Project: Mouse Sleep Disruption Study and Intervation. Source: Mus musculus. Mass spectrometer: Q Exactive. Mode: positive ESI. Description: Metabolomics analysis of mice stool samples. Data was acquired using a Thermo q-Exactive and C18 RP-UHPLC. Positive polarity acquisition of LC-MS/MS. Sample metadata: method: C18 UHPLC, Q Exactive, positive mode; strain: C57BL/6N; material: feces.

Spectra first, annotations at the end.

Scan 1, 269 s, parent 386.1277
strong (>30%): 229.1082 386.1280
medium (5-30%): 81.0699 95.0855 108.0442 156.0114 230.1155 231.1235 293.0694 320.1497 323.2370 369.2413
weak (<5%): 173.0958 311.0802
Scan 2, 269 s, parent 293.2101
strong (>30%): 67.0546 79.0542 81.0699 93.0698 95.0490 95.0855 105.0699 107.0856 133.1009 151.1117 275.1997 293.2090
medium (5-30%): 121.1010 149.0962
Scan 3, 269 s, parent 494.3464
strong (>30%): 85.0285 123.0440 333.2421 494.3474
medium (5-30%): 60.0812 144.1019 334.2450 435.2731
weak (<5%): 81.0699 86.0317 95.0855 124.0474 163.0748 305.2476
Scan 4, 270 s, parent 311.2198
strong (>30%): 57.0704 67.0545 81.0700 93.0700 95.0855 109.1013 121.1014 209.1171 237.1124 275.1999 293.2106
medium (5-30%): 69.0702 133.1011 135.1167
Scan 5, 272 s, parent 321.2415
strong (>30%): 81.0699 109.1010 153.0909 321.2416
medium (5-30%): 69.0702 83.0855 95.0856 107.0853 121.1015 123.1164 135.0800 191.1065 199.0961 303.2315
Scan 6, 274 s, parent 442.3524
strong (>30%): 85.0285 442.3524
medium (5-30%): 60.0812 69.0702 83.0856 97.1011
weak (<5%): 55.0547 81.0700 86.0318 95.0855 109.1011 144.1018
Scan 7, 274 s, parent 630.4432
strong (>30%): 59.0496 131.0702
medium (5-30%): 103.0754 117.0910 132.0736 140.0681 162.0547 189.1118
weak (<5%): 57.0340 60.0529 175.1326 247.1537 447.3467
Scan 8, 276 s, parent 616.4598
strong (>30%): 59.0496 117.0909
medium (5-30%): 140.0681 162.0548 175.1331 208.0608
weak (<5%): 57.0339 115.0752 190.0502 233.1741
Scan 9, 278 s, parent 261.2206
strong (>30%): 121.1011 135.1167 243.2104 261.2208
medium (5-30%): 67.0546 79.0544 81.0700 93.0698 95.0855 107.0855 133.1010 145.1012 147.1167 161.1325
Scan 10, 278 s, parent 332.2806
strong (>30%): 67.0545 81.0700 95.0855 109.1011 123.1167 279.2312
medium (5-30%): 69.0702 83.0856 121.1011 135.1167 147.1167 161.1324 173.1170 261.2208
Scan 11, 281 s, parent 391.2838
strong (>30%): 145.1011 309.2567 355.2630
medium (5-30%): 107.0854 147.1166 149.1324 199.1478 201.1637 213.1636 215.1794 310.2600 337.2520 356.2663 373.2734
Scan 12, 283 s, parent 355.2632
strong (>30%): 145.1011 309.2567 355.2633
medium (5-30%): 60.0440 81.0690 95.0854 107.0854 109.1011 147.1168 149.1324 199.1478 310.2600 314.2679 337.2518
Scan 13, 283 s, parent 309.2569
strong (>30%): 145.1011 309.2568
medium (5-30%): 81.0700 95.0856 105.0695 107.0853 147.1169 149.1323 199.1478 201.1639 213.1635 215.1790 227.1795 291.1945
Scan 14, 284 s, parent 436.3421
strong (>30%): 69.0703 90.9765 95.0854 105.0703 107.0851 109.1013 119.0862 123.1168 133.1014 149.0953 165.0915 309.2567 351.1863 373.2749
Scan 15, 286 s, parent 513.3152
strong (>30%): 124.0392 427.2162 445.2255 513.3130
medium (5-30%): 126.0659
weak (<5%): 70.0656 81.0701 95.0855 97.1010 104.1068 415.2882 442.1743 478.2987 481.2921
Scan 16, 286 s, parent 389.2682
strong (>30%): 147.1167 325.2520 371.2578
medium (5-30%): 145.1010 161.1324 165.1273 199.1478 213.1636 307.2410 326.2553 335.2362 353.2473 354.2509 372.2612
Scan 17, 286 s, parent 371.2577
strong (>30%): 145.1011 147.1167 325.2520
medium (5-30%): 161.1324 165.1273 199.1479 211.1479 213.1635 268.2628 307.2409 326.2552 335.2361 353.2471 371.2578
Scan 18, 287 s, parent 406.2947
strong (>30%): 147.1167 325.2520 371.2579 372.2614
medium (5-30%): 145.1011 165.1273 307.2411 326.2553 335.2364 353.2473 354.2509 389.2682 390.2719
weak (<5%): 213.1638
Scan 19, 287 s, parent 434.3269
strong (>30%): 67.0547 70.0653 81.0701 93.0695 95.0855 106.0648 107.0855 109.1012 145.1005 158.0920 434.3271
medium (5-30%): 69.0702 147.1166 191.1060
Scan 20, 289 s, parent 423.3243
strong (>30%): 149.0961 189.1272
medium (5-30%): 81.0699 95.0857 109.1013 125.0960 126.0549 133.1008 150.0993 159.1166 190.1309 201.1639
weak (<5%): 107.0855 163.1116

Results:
1 (386.1277): Ion C18H20N5O3S+, likely [M+H]+ of C18H19N5O3S; structure open. Class: Benzene and substituted derivatives. (p = 0.95).
Assigned peaks: 386.1280 precursor; 320.1497 C18H18N5O+ loss of H2O2S; 293.0694 C12H13N4O3S+ loss of C6H7N; 231.1235 C12H15N4O+ loss of C6H5NO2S; 230.1155 C12H14N4O+•; 229.1082 C12H13N4O+ loss of C6H7NO2S; 173.0958 C12H13O+; 156.0114 C6H6NO2S+; 108.0442 C6H6NO+; 95.0855 C7H11+; 81.0699 C6H9+
2 (293.2101): Ion formula C18H29O3+; adduct and structure open. Class: Fatty Acyls.
Assigned peaks: 293.2090 precursor; 275.1997 C18H27O2+ loss of H2O; 151.1117 C10H15O+ loss of C8H14O2; 149.0962 C10H13O+ loss of C8H16O2; 133.1009 C10H13+ loss of C8H16O3; 121.1010 C9H13+ loss of C9H16O3; 107.0856 C8H11+ loss of C10H18O3; 105.0699 C8H9+ loss of C10H20O3; 95.0855 C7H11+ loss of C11H18O3; 95.0490 C6H7O+ loss of C12H22O2; 93.0698 C7H9+; 81.0699 C6H9+; 79.0542 C6H7+; 67.0546 C5H7+
3 (494.3464): Lipid: CAR 21:4;O2 (C28H47NO6, [M+H]+).
Assigned peaks: 494.3474 precursor; 435.2731 C25H39O6+ loss of C3H9N; 333.2421 C21H33O3+ loss of C7H15NO3; 144.1019 C7H14NO2+; 123.0440 C7H7O2+; 95.0855 C7H11+; 85.0285 C4H5O2+; 60.0812 C3H10N+
4 (311.2198): Ion formula C18H31O4+; adduct and structure open. (p = 1.00).
Assigned peaks: 293.2106 C18H29O3+ loss of H2O; 275.1999 C18H27O2+ loss of 2 H2O; 209.1171 C12H17O3+ loss of C6H14O; 135.1167 C10H15+ loss of C8H16O4; 133.1011 C10H13+ loss of C8H18O4; 121.1014 C9H13+ loss of C9H18O4; 109.1013 C8H13+; 95.0855 C7H11+; 93.0700 C7H9+; 81.0700 C6H9+; 69.0702 C5H9+; 67.0545 C5H7+; 57.0704 C4H9+
5 (321.2415): Ion formula C20H33O3+; adduct and structure open. (p = 1.00).
Assigned peaks: 321.2416 precursor; 303.2315 C20H31O2+ loss of H2O; 191.1065 C12H15O2+ loss of C8H18O; 153.0909 C9H13O2+ loss of C11H20O; 135.0800 C9H11O+ loss of C11H22O2; 123.1164 C9H15+ loss of C11H18O3; 121.1015 C9H13+; 109.1010 C8H13+; 107.0853 C8H11+; 95.0856 C7H11+; 83.0855 C6H11+; 81.0699 C6H9+; 69.0702 C5H9+
6 (442.3524): Level 3: CAR 18:1;O | C25H47NO5 | [M+H]+.
Assigned peaks: 442.3524 precursor; 97.1011 C7H13+; 95.0855 C7H11+; 85.0285 C4H5O2+; 83.0856 C6H11+; 69.0702 C5H9+; 60.0812 C3H10N+
7 (630.4432): Ion C30H64NO12+, likely [M+NH4]+ of C30H60O12; structure open.
Assigned peaks: 189.1118 C9H17O4+; 175.1326 C9H19O3+; 162.0547 C9H8NO2+; 131.0702 C6H11O3+; 117.0910 C6H13O2+; 103.0754 C5H11O2+; 59.0496 C3H7O+
Structure candidates for C30H60O12 [M+NH4]+, most likely first: CC(O)COC(C)COC(C)COC(C)COC(C)COC(C)COC(C)COC(C)COC(C)COC(C)C(=O)O (in silico), p=11%; CC(O)COC(C)COC(C)COC(C)COC(C)COC(C)COC(C)COC(C)COC(C)COCCC(=O)O, p=4%; something else, p=85%
8 (616.4598): Ion formula C30H66NO11+; adduct and structure open. (p = 0.97).
Assigned peaks: 233.1741 C12H25O4+; 208.0608 C10H10NO4+; 190.0502 C10H8NO3+; 175.1331 C9H19O3+; 162.0548 C9H8NO2+; 117.0909 C6H13O2+; 59.0496 C3H7O+; 57.0339 C3H5O+
9 (261.2206): Ion formula C18H29O+; adduct and structure open.
Assigned peaks: 261.2208 precursor; 243.2104 C18H27+ loss of H2O; 161.1325 C12H17+ loss of C6H12O; 147.1167 C11H15+ loss of C7H14O; 145.1012 C11H13+ loss of C7H16O; 135.1167 C10H15+ loss of C8H14O; 133.1010 C10H13+ loss of C8H16O; 121.1011 C9H13+ loss of C9H16O; 107.0855 C8H11+ loss of C10H18O; 95.0855 C7H11+ loss of C11H18O; 93.0698 C7H9+ loss of C11H20O; 81.0700 C6H9+ loss of C12H20O; 79.0544 C6H7+ loss of C12H22O; 67.0546 C5H7+ loss of C13H22O
10 (332.2806): Ion C18H38NO4+, likely [M+NH4]+ of C18H34O4; structure open.
Assigned peaks: 279.2312 C18H31O2+ loss of 2 H2O + NH3; 261.2208 C18H29O+ loss of H9NO3; 173.1170 C9H17O3+ loss of C9H21NO; 161.1324 C12H17+ loss of C6H21NO4; 147.1167 C11H15+ loss of C7H23NO4; 135.1167 C10H15+ loss of C8H23NO4; 123.1167 C9H15+; 121.1011 C9H13+; 109.1011 C8H13+; 95.0855 C7H11+; 83.0856 C6H11+; 81.0700 C6H9+; 69.0702 C5H9+; 67.0545 C5H7+
11 (391.2838): [M+H]+, C24H38O4, CC(CCC(=O)O)C1CCC2C3CCC4CC(O)CCC4(C)C3CC(=O)C12C, 12-Ketolithocholic acid [level 2].
Assigned peaks: 373.2734 C24H37O3+ loss of H2O; 355.2630 C24H35O2+ loss of 2 H2O; 337.2520 C24H33O+ loss of 3 H2O; 309.2567 C23H33+ loss of CH6O4; 215.1794 C16H23+ loss of C8H16O4; 213.1636 C16H21+ loss of C8H18O4; 201.1637 C15H21+ loss of C9H18O4; 199.1478 C15H19+ loss of C9H20O4; 149.1324 C11H17+; 147.1166 C11H15+; 145.1011 C11H13+; 107.0854 C8H11+
12 (355.2632): Ion formula C24H35O2+; adduct and structure open. May be an in-source fragment.
Assigned peaks: 355.2633 precursor; 337.2518 C24H33O+ loss of H2O; 309.2567 C23H33+ loss of CH2O2; 199.1478 C15H19+ loss of C9H16O2; 149.1324 C11H17+; 147.1168 C11H15+; 145.1011 C11H13+; 109.1011 C8H13+; 107.0854 C8H11+; 95.0854 C7H11+; 81.0690 C6H9+
13 (309.2569): Ion formula C23H33+; adduct and structure open. May be an in-source fragment. (p = 0.97).
Assigned peaks: 309.2568 precursor; 227.1795 C17H23+ loss of C6H10; 215.1790 C16H23+ loss of C7H10; 213.1635 C16H21+ loss of C7H12; 201.1639 C15H21+ loss of C8H12; 199.1478 C15H19+ loss of C8H14; 149.1323 C11H17+ loss of C12H16; 147.1169 C11H15+ loss of C12H18; 145.1011 C11H13+ loss of C12H20; 107.0853 C8H11+; 105.0695 C8H9+; 95.0856 C7H11+; 81.0700 C6H9+
14 (436.3421): Ion formula C26H46NO4+; adduct and structure open. (p = 0.97).
Assigned peaks: 373.2749 C24H37O3+ loss of C2H9NO; 309.2567 C23H33+ loss of C3H13NO4; 165.0915 C10H13O2+; 149.0953 C10H13O+; 133.1014 C10H13+; 123.1168 C9H15+; 119.0862 C9H11+; 109.1013 C8H13+; 107.0851 C8H11+; 105.0703 C8H9+; 95.0854 C7H11+; 69.0703 C5H9+
15 (513.3152): Unassigned.
16 (389.2682): Ion formula C24H37O4+; adduct and structure open. (p = 1.00).
Assigned peaks: 371.2578 C24H35O3+ loss of H2O; 353.2473 C24H33O2+ loss of 2 H2O; 335.2362 C24H31O+ loss of 3 H2O; 325.2520 C23H33O+ loss of CH2O2 + H2O; 307.2410 C23H31+ loss of CH6O4; 213.1636 C16H21+ loss of C8H16O4; 199.1478 C15H19+ loss of C9H18O4; 165.1273 C11H17O+; 161.1324 C12H17+; 147.1167 C11H15+; 145.1010 C11H13+
17 (371.2577): Ion formula C24H35O3+; adduct and structure open. (p = 1.00).
Assigned peaks: 371.2578 precursor; 353.2471 C24H33O2+ loss of H2O; 335.2361 C24H31O+ loss of 2 H2O; 325.2520 C23H33O+ loss of CH2O2; 307.2409 C23H31+ loss of CH2O2 + H2O; 213.1635 C16H21+ loss of C8H14O3; 211.1479 C16H19+ loss of C8H16O3; 199.1479 C15H19+ loss of C9H16O3; 165.1273 C11H17O+; 161.1324 C12H17+; 147.1167 C11H15+; 145.1011 C11H13+
18 (406.2947): Ion C24H40NO4+, likely [M+NH4]+ of C24H36O4; structure open.
Assigned peaks: 389.2682 C24H37O4+ loss of NH3; 371.2579 C24H35O3+ loss of H2O + NH3; 353.2473 C24H33O2+ loss of 2 H2O + NH3; 335.2364 C24H31O+ loss of H9NO3; 325.2520 C23H33O+ loss of CH7NO3; 307.2411 C23H31+ loss of CH9NO4; 213.1638 C16H21+ loss of C8H19NO4; 165.1273 C11H17O+; 147.1167 C11H15+; 145.1011 C11H13+
Structure candidates for C24H36O4 [M+NH4]+, most likely first: 3,12-Diketocholanic acid, CC(CCC(=O)O)C1CCC2C3CCC4CC(=O)CCC4(C)C3CC(=O)C12C, p=45%; 3,7-Diketocholanic acid, CC(CCC(=O)O)C1CCC2C3C(=O)CC4CC(=O)CCC4(C)C3CCC12C, p=7%; something else, p=48%
19 (434.3269): Ion formula C26H44NO4+; adduct and structure open.
Assigned peaks: 434.3271 precursor; 191.1060 C12H15O2+; 147.1166 C11H15+; 145.1005 C11H13+; 109.1012 C8H13+; 107.0855 C8H11+; 106.0648 C7H8N+; 95.0855 C7H11+; 93.0695 C7H9+; 81.0701 C6H9+; 70.0653 C4H8N+; 69.0702 C5H9+; 67.0547 C5H7+
20 (423.3243): Ion formula C29H43O2+; adduct and structure open.
Assigned peaks: 201.1639 C15H21+; 189.1272 C13H17O+; 163.1116 C11H15O+; 159.1166 C12H15+; 149.0961 C10H13O+; 133.1008 C10H13+; 125.0960 C8H13O+; 109.1013 C8H13+; 95.0857 C7H11+; 81.0699 C6H9+
